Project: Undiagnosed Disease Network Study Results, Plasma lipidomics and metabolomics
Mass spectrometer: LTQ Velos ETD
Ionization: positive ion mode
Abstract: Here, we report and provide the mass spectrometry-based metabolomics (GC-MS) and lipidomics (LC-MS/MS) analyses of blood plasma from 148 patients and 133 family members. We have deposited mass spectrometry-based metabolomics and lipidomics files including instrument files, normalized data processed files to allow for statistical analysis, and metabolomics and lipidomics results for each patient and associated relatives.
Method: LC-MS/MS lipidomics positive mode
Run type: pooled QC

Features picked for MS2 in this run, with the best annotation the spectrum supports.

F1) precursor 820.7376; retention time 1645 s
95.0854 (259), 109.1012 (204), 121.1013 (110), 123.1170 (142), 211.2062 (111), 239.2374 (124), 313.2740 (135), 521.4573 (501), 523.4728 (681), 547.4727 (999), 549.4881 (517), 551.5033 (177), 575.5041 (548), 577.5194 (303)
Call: Lipid: TG 48:2 (C51H94O6, [M+NH4]+). Sum composition; the individual chains are not resolved.
Fragment ions: 95.0854 C7H11+ | 109.1012 C8H13+ | 121.1013 C9H13+ | 123.1170 C9H15+ | 211.2062 C14H27O+ | 239.2374 C16H31O+ | 313.2740 C19H37O3+ | 521.4573 C33H61O4+ | 523.4728 C33H63O4+ | 547.4727 C35H63O4+ | 549.4881 C35H65O4+ | 551.5033 C35H67O4+ | 575.5041 C37H67O4+ | 577.5194 C37H69O4+

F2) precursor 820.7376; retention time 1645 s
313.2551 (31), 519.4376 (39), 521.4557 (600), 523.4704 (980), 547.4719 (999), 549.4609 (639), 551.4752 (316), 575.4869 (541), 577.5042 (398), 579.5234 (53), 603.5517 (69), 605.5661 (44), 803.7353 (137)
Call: Composition C51H98NO6+; not identified further. Class: Glycerolipids.
Fragment ions: 521.4557 C33H61O4+ | 523.4704 C33H63O4+ | 547.4719 C35H63O4+ | 577.5042 C36H67NO4+• | 803.7353 C51H97NO5+•

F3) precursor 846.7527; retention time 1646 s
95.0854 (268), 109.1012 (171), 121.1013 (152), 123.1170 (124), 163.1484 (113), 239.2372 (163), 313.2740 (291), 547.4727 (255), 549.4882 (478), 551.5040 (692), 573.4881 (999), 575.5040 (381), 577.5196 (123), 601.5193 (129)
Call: [M+NH4]+ of TG 50:3, C53H96O6 (rule-based lipid annotation).
Fragment ions: 95.0854 C7H11+ | 109.1012 C8H13+ | 121.1013 C9H13+ | 123.1170 C9H15+ | 163.1484 C12H19+ | 239.2372 C16H31O+ | 313.2740 C19H37O3+ | 547.4727 C35H63O4+ | 549.4882 C35H65O4+ | 551.5040 C35H67O4+ | 573.4881 C37H65O4+ | 575.5040 C37H67O4+ | 577.5196 C37H69O4+ | 601.5193 C39H69O4+

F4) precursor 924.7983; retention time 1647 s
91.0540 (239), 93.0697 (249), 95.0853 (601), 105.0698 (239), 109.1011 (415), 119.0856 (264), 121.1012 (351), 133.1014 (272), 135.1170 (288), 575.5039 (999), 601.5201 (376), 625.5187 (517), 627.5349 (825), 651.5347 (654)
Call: [M+NH4]+ of TG 56:6, C59H102O6 (rule-based lipid annotation). Sum composition; the individual chains are not resolved.
Fragment ions: 91.0540 C7H7+ | 93.0697 C7H9+ | 95.0853 C7H11+ | 105.0698 C8H9+ | 109.1011 C8H13+ | 119.0856 C9H11+ | 121.1012 C9H13+ | 133.1014 C10H13+ | 135.1170 C10H15+ | 575.5039 C37H67O4+ | 601.5201 C39H69O4+ | 625.5187 C41H69O4+ | 627.5349 C41H71O4+ | 651.5347 C43H71O4+

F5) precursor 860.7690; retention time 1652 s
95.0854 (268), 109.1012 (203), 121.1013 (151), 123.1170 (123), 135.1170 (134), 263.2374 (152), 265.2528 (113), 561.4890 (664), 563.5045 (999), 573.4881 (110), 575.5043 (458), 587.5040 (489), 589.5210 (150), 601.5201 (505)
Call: Level 3: TG 51:3 | C54H98O6 | [M+NH4]+. Only the total of carbons and double bonds is known.
Fragment ions: 95.0854 C7H11+ | 109.1012 C8H13+ | 121.1013 C9H13+ | 123.1170 C9H15+ | 135.1170 C10H15+ | 263.2374 C18H31O+ | 265.2528 C18H33O+ | 561.4890 C36H65O4+ | 563.5045 C36H67O4+ | 573.4881 C37H65O4+ | 575.5043 C37H67O4+ | 587.5040 C38H67O4+ | 589.5210 C38H69O4+ | 601.5201 C39H69O4+

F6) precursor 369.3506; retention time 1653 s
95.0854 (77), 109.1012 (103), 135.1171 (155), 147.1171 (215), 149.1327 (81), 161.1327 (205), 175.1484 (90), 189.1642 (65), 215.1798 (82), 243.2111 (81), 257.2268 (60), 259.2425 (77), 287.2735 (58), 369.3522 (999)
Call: Composition C27H45+; not identified further.
Fragment ions: 95.0854 C7H11+ | 109.1012 C8H13+ | 135.1171 C10H15+ | 147.1171 C11H15+ | 149.1327 C11H17+ | 161.1327 C12H17+ | 175.1484 C13H19+ | 189.1642 C14H21+ | 215.1798 C16H23+ | 243.2111 C18H27+ | 257.2268 C19H29+ | 259.2425 C19H31+ | 287.2735 C21H35+ loss of C6H10 | 369.3522 precursor

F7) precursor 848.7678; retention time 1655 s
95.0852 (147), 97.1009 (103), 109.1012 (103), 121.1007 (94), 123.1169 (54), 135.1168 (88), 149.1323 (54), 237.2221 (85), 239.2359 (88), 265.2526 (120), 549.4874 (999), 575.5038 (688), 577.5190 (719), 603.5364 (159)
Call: Level 3: TG 50:2 | C53H98O6 | [M+NH4]+.
Fragment ions: 95.0852 C7H11+ | 97.1009 C7H13+ | 109.1012 C8H13+ | 121.1007 C9H13+ | 123.1169 C9H15+ | 135.1168 C10H15+ | 149.1323 C11H17+ | 237.2221 C16H29O+ | 239.2359 C16H31O+ | 265.2526 C18H33O+ | 549.4874 C35H65O4+ | 575.5038 C37H67O4+ | 577.5190 C37H69O4+ | 603.5364 C39H71O4+

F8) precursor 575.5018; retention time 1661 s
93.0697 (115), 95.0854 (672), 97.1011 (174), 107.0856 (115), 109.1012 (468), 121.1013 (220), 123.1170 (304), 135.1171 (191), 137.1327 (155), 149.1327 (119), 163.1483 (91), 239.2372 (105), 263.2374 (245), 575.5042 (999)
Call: Composition C37H67O4+; not identified further.
Fragment ions: 93.0697 C7H9+ | 95.0854 C7H11+ | 97.1011 C7H13+ | 107.0856 C8H11+ | 109.1012 C8H13+ | 121.1013 C9H13+ | 123.1170 C9H15+ | 135.1171 C10H15+ | 137.1327 C10H17+ | 149.1327 C11H17+ | 163.1483 C12H19+ | 239.2372 C16H31O+ | 263.2374 C18H31O+ | 575.5042 precursor

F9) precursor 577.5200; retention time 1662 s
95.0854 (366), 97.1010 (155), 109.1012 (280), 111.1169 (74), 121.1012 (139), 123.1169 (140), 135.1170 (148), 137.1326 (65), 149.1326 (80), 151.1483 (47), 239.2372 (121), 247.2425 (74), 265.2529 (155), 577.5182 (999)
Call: Composition C37H69O4+; not identified further.
Fragment ions: 95.0854 C7H11+ | 97.1010 C7H13+ | 109.1012 C8H13+ | 111.1169 C8H15+ | 121.1012 C9H13+ | 123.1169 C9H15+ | 135.1170 C10H15+ | 137.1326 C10H17+ | 149.1326 C11H17+ | 151.1483 C11H19+ | 239.2372 C16H31O+ | 247.2425 C18H31+ | 265.2529 C18H33O+ | 577.5182 precursor

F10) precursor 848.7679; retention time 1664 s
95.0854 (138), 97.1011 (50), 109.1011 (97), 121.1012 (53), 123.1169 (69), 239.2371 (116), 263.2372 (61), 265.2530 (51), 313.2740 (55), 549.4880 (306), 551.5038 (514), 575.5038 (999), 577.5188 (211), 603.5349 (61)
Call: triacylglycerol; TG 50:2; C53H98O6; [M+NH4]+. Only the total of carbons and double bonds is known.
Fragment ions: 95.0854 C7H11+ | 97.1011 C7H13+ | 109.1011 C8H13+ | 121.1012 C9H13+ | 123.1169 C9H15+ | 239.2371 C16H31O+ | 263.2372 C18H31O+ | 265.2530 C18H33O+ | 313.2740 C19H37O3+ | 549.4880 C35H65O4+ | 551.5038 C35H67O4+ | 575.5038 C37H67O4+ | 577.5188 C37H69O4+ | 603.5349 C39H71O4+

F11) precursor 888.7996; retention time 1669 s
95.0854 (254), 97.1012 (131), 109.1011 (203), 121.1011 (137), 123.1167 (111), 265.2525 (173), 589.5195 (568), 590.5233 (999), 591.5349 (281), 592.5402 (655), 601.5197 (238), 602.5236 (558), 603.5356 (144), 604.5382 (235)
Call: triacylglycerol; TG 53:3; C56H102O6; [M+NH4]+. Only the total of carbons and double bonds is known.
Fragment ions: 95.0854 C7H11+ | 97.1012 C7H13+ | 109.1011 C8H13+ | 121.1011 C9H13+ | 123.1167 C9H15+ | 265.2525 C18H33O+ | 589.5195 C38H69O4+ | 591.5349 C38H71O4+ | 601.5197 C39H69O4+ | 603.5356 C39H71O4+

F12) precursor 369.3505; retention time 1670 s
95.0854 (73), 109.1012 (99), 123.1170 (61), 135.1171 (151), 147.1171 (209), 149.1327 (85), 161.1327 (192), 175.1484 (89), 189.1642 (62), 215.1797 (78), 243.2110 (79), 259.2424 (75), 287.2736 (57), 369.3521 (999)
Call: Composition C27H45+; not identified further.
Fragment ions: 95.0854 C7H11+ | 109.1012 C8H13+ | 123.1170 C9H15+ | 135.1171 C10H15+ | 147.1171 C11H15+ | 149.1327 C11H17+ | 161.1327 C12H17+ | 175.1484 C13H19+ | 189.1642 C14H21+ | 215.1797 C16H23+ | 243.2110 C18H27+ | 259.2424 C19H31+ | 287.2736 C21H35+ loss of C6H10 | 369.3521 precursor

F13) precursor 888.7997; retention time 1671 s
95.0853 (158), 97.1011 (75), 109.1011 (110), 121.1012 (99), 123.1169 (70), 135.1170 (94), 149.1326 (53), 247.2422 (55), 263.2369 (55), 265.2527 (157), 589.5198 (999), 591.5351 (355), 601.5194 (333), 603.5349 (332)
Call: triacylglycerol; TG 53:3; C56H102O6; [M+NH4]+.
Fragment ions: 95.0853 C7H11+ | 97.1011 C7H13+ | 109.1011 C8H13+ | 121.1012 C9H13+ | 123.1169 C9H15+ | 135.1170 C10H15+ | 149.1326 C11H17+ | 247.2422 C18H31+ | 263.2369 C18H31O+ | 265.2527 C18H33O+ | 589.5198 C38H69O4+ | 591.5351 C38H71O4+ | 601.5194 C39H69O4+ | 603.5349 C39H71O4+

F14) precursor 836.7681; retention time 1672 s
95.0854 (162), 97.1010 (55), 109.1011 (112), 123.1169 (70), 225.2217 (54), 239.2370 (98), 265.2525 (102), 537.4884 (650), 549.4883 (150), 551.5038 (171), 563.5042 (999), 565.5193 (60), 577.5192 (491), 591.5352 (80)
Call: Lipid: TG 49:1 (C52H98O6, [M+NH4]+). Only the total of carbons and double bonds is known.
Fragment ions: 95.0854 C7H11+ | 97.1010 C7H13+ | 109.1011 C8H13+ | 123.1169 C9H15+ | 225.2217 C15H29O+ | 239.2370 C16H31O+ | 265.2525 C18H33O+ | 537.4884 C34H65O4+ | 549.4883 C35H65O4+ | 551.5038 C35H67O4+ | 563.5042 C36H67O4+ | 565.5193 C36H69O4+ | 577.5192 C37H69O4+ | 591.5352 C38H71O4+

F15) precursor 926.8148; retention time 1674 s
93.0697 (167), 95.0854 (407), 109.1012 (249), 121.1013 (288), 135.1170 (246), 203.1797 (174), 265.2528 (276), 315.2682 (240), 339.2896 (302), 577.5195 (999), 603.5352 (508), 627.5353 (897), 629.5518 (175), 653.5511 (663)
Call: [M+NH4]+ of TG 56:5, C59H104O6 (rule-based lipid annotation). Only the total of carbons and double bonds is known.
Fragment ions: 93.0697 C7H9+ | 95.0854 C7H11+ | 109.1012 C8H13+ | 121.1013 C9H13+ | 135.1170 C10H15+ | 203.1797 C15H23+ | 265.2528 C18H33O+ | 315.2682 C22H35O+ | 339.2896 C21H39O3+ | 577.5195 C37H69O4+ | 603.5352 C39H71O4+ | 627.5353 C41H71O4+ | 629.5518 C41H73O4+ | 653.5511 C43H73O4+

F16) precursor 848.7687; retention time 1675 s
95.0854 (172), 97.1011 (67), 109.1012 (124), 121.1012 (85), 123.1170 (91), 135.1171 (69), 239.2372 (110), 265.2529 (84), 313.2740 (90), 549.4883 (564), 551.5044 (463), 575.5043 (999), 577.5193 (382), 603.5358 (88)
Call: Lipid: TG 50:2 (C53H98O6, [M+NH4]+). Sum composition; the individual chains are not resolved.
Fragment ions: 95.0854 C7H11+ | 97.1011 C7H13+ | 109.1012 C8H13+ | 121.1012 C9H13+ | 123.1170 C9H15+ | 135.1171 C10H15+ | 239.2372 C16H31O+ | 265.2529 C18H33O+ | 313.2740 C19H37O3+ | 549.4883 C35H65O4+ | 551.5044 C35H67O4+ | 575.5043 C37H67O4+ | 577.5193 C37H69O4+ | 603.5358 C39H71O4+

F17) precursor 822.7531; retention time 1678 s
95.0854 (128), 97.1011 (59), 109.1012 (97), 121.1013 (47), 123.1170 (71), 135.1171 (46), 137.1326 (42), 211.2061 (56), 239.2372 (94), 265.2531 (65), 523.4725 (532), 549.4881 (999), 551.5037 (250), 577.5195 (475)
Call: Level 3: TG 48:1 | C51H96O6 | [M+NH4]+.
Fragment ions: 95.0854 C7H11+ | 97.1011 C7H13+ | 109.1012 C8H13+ | 121.1013 C9H13+ | 123.1170 C9H15+ | 135.1171 C10H15+ | 137.1326 C10H17+ | 211.2061 C14H27O+ | 239.2372 C16H31O+ | 265.2531 C18H33O+ | 523.4725 C33H63O4+ | 549.4881 C35H65O4+ | 551.5037 C35H67O4+ | 577.5195 C37H69O4+

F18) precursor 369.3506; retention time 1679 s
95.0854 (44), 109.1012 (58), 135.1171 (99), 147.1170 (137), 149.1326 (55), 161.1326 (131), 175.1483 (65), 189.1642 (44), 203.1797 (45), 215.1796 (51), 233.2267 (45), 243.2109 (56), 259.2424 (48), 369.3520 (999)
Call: Composition C27H45+; not identified further.
Fragment ions: 95.0854 C7H11+ | 109.1012 C8H13+ | 135.1171 C10H15+ | 147.1170 C11H15+ | 149.1326 C11H17+ | 161.1326 C12H17+ | 175.1483 C13H19+ | 189.1642 C14H21+ | 203.1797 C15H23+ | 215.1796 C16H23+ | 233.2267 C17H29+ | 243.2109 C18H27+ | 259.2424 C19H31+ | 369.3520 precursor

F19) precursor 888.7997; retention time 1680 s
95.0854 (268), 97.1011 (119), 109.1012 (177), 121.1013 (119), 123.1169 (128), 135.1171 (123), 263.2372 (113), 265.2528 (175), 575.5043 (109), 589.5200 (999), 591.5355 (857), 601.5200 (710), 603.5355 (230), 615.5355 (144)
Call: Level 3: TG 53:3 | C56H102O6 | [M+NH4]+. Sum composition; the individual chains are not resolved.
Fragment ions: 95.0854 C7H11+ | 97.1011 C7H13+ | 109.1012 C8H13+ | 121.1013 C9H13+ | 123.1169 C9H15+ | 135.1171 C10H15+ | 263.2372 C18H31O+ | 265.2528 C18H33O+ | 575.5043 C37H67O4+ | 589.5200 C38H69O4+ | 591.5355 C38H71O4+ | 601.5200 C39H69O4+ | 603.5355 C39H71O4+ | 615.5355 C40H71O4+

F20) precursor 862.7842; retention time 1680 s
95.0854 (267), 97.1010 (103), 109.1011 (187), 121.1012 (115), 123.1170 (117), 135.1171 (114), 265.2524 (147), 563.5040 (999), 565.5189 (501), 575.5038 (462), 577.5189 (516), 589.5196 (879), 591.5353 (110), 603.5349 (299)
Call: Level 3: TG 51:2 | C54H100O6 | [M+NH4]+. Only the total of carbons and double bonds is known.
Fragment ions: 95.0854 C7H11+ | 97.1010 C7H13+ | 109.1011 C8H13+ | 121.1012 C9H13+ | 123.1170 C9H15+ | 135.1171 C10H15+ | 265.2524 C18H33O+ | 563.5040 C36H67O4+ | 565.5189 C36H69O4+ | 575.5038 C37H67O4+ | 577.5189 C37H69O4+ | 589.5196 C38H69O4+ | 591.5353 C38H71O4+ | 603.5349 C39H71O4+

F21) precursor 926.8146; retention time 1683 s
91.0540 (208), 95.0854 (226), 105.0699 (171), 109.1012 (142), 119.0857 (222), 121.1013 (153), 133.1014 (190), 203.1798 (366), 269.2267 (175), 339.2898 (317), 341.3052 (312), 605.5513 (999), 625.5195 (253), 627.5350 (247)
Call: triacylglycerol; TG 56:5; C59H104O6; [M+NH4]+.
Fragment ions: 91.0540 C7H7+ | 95.0854 C7H11+ | 105.0699 C8H9+ | 109.1012 C8H13+ | 119.0857 C9H11+ | 121.1013 C9H13+ | 133.1014 C10H13+ | 203.1798 C15H23+ | 269.2267 C20H29+ | 339.2898 C21H39O3+ | 341.3052 C21H41O3+ | 605.5513 C39H73O4+ | 625.5195 C41H69O4+ | 627.5350 C41H71O4+

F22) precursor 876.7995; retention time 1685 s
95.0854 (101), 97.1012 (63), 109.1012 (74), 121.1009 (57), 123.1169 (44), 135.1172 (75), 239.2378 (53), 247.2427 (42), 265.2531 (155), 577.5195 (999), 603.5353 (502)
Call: triacylglycerol; TG 52:2; C55H102O6; [M+NH4]+. Sum composition; the individual chains are not resolved.
Fragment ions: 95.0854 C7H11+ | 97.1012 C7H13+ | 109.1012 C8H13+ | 121.1009 C9H13+ | 123.1169 C9H15+ | 135.1172 C10H15+ | 239.2378 C16H31O+ | 247.2427 C18H31+ | 265.2531 C18H33O+ | 577.5195 C37H69O4+ | 603.5353 C39H71O4+

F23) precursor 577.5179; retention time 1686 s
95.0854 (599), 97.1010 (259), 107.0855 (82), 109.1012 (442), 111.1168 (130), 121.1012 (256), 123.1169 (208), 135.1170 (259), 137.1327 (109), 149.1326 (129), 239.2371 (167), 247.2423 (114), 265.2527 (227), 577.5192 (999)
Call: Composition C37H69O4+; not identified further.
Fragment ions: 95.0854 C7H11+ | 97.1010 C7H13+ | 107.0855 C8H11+ | 109.1012 C8H13+ | 111.1168 C8H15+ | 121.1012 C9H13+ | 123.1169 C9H15+ | 135.1170 C10H15+ | 137.1327 C10H17+ | 149.1326 C11H17+ | 239.2371 C16H31O+ | 247.2423 C18H31+ | 265.2527 C18H33O+ | 577.5192 precursor

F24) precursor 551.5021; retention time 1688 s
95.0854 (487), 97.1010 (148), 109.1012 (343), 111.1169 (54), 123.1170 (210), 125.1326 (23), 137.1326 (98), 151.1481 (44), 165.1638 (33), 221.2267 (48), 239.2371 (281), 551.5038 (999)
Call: Composition C35H67O4+; not identified further.
Fragment ions: 95.0854 C7H11+ | 97.1010 C7H13+ | 109.1012 C8H13+ | 111.1169 C8H15+ | 123.1170 C9H15+ | 125.1326 C9H17+ | 137.1326 C10H17+ | 151.1481 C11H19+ | 165.1638 C12H21+ | 221.2267 C16H29+ | 239.2371 C16H31O+ | 551.5038 precursor

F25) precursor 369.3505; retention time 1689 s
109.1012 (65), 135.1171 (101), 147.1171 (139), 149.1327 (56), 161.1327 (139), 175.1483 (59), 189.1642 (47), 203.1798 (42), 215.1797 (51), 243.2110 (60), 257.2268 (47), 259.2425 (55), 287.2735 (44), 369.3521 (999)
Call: Composition C27H45+; not identified further.
Fragment ions: 109.1012 C8H13+ | 135.1171 C10H15+ | 147.1171 C11H15+ | 149.1327 C11H17+ | 161.1327 C12H17+ | 175.1483 C13H19+ | 189.1642 C14H21+ | 203.1798 C15H23+ | 215.1797 C16H23+ | 243.2110 C18H27+ | 257.2268 C19H29+ | 259.2425 C19H31+ | 287.2735 C21H35+ loss of C6H10 | 369.3521 precursor

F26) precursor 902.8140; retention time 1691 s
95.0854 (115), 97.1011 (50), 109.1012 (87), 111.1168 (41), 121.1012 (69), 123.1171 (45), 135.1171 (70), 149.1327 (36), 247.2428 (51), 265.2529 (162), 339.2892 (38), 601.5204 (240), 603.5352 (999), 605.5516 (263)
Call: Level 3: TG 54:3 | C57H104O6 | [M+NH4]+. Sum composition; the individual chains are not resolved.
Fragment ions: 95.0854 C7H11+ | 97.1011 C7H13+ | 109.1012 C8H13+ | 111.1168 C8H15+ | 121.1012 C9H13+ | 123.1171 C9H15+ | 135.1171 C10H15+ | 247.2428 C18H31+ | 265.2529 C18H33O+ | 601.5204 C39H69O4+ | 603.5352 C39H71O4+ | 605.5516 C39H73O4+

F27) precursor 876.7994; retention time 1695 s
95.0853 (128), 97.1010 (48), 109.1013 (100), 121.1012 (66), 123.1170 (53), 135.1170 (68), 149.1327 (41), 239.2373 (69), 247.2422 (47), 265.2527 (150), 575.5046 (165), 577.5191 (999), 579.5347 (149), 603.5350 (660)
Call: triacylglycerol; TG 52:2; C55H102O6; [M+NH4]+. Only the total of carbons and double bonds is known.
Fragment ions: 95.0853 C7H11+ | 97.1010 C7H13+ | 109.1013 C8H13+ | 121.1012 C9H13+ | 123.1170 C9H15+ | 135.1170 C10H15+ | 149.1327 C11H17+ | 239.2373 C16H31O+ | 247.2422 C18H31+ | 265.2527 C18H33O+ | 575.5046 C37H67O4+ | 577.5191 C37H69O4+ | 579.5347 C37H71O4+ | 603.5350 C39H71O4+

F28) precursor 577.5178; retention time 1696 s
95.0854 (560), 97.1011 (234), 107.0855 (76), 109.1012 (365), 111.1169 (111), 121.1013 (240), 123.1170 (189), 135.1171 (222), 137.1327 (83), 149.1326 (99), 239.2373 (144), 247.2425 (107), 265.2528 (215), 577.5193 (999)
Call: Composition C37H69O4+; not identified further.
Fragment ions: 95.0854 C7H11+ | 97.1011 C7H13+ | 107.0855 C8H11+ | 109.1012 C8H13+ | 111.1169 C8H15+ | 121.1013 C9H13+ | 123.1170 C9H15+ | 135.1171 C10H15+ | 137.1327 C10H17+ | 149.1326 C11H17+ | 239.2373 C16H31O+ | 247.2425 C18H31+ | 265.2528 C18H33O+ | 577.5193 precursor

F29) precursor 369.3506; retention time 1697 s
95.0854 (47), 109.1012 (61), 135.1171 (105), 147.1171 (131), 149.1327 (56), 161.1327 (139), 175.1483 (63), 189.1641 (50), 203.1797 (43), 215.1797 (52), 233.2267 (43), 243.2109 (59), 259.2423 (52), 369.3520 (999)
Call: Composition C27H45+; not identified further.
Fragment ions: 95.0854 C7H11+ | 109.1012 C8H13+ | 135.1171 C10H15+ | 147.1171 C11H15+ | 149.1327 C11H17+ | 161.1327 C12H17+ | 175.1483 C13H19+ | 189.1641 C14H21+ | 203.1797 C15H23+ | 215.1797 C16H23+ | 233.2267 C17H29+ | 243.2109 C18H27+ | 259.2423 C19H31+ | 369.3520 precursor

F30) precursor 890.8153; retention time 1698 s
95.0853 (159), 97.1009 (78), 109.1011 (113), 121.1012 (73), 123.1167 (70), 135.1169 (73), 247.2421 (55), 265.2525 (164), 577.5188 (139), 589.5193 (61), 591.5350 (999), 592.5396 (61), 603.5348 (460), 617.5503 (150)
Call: [M+NH4]+ of TG 53:2, C56H104O6 (rule-based lipid annotation). Sum composition; the individual chains are not resolved.
Fragment ions: 95.0853 C7H11+ | 97.1009 C7H13+ | 109.1011 C8H13+ | 121.1012 C9H13+ | 123.1167 C9H15+ | 135.1169 C10H15+ | 247.2421 C18H31+ | 265.2525 C18H33O+ | 577.5188 C37H69O4+ | 589.5193 C38H69O4+ | 591.5350 C38H71O4+ | 603.5348 C39H71O4+ | 617.5503 C40H73O4+

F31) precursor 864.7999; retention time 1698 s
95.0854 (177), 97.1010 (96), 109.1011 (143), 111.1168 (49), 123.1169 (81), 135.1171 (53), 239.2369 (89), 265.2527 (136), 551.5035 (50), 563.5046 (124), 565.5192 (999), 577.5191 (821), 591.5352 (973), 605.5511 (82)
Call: Lipid: TG 51:1 (C54H102O6, [M+NH4]+). Only the total of carbons and double bonds is known.
Fragment ions: 95.0854 C7H11+ | 97.1010 C7H13+ | 109.1011 C8H13+ | 111.1168 C8H15+ | 123.1169 C9H15+ | 135.1171 C10H15+ | 239.2369 C16H31O+ | 265.2527 C18H33O+ | 551.5035 C35H67O4+ | 563.5046 C36H67O4+ | 565.5192 C36H69O4+ | 577.5191 C37H69O4+ | 591.5352 C38H71O4+ | 605.5511 C39H73O4+

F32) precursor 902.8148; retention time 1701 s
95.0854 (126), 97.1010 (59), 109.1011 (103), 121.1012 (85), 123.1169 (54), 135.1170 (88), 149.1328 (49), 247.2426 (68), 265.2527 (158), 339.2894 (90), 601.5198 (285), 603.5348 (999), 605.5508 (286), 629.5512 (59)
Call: [M+NH4]+ of TG 54:3, C57H104O6 (rule-based lipid annotation). Only the total of carbons and double bonds is known.
Fragment ions: 95.0854 C7H11+ | 97.1010 C7H13+ | 109.1011 C8H13+ | 121.1012 C9H13+ | 123.1169 C9H15+ | 135.1170 C10H15+ | 149.1328 C11H17+ | 247.2426 C18H31+ | 265.2527 C18H33O+ | 339.2894 C21H39O3+ | 601.5198 C39H69O4+ | 603.5348 C39H71O4+ | 605.5508 C39H73O4+ | 629.5512 C41H73O4+

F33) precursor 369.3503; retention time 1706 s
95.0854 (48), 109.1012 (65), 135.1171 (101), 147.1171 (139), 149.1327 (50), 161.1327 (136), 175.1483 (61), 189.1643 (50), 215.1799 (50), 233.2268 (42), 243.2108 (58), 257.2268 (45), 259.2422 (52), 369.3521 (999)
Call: Composition C27H45+; not identified further.
Fragment ions: 95.0854 C7H11+ | 109.1012 C8H13+ | 135.1171 C10H15+ | 147.1171 C11H15+ | 149.1327 C11H17+ | 161.1327 C12H17+ | 175.1483 C13H19+ | 189.1643 C14H21+ | 215.1799 C16H23+ | 233.2268 C17H29+ | 243.2108 C18H27+ | 257.2268 C19H29+ | 259.2422 C19H31+ | 369.3521 precursor
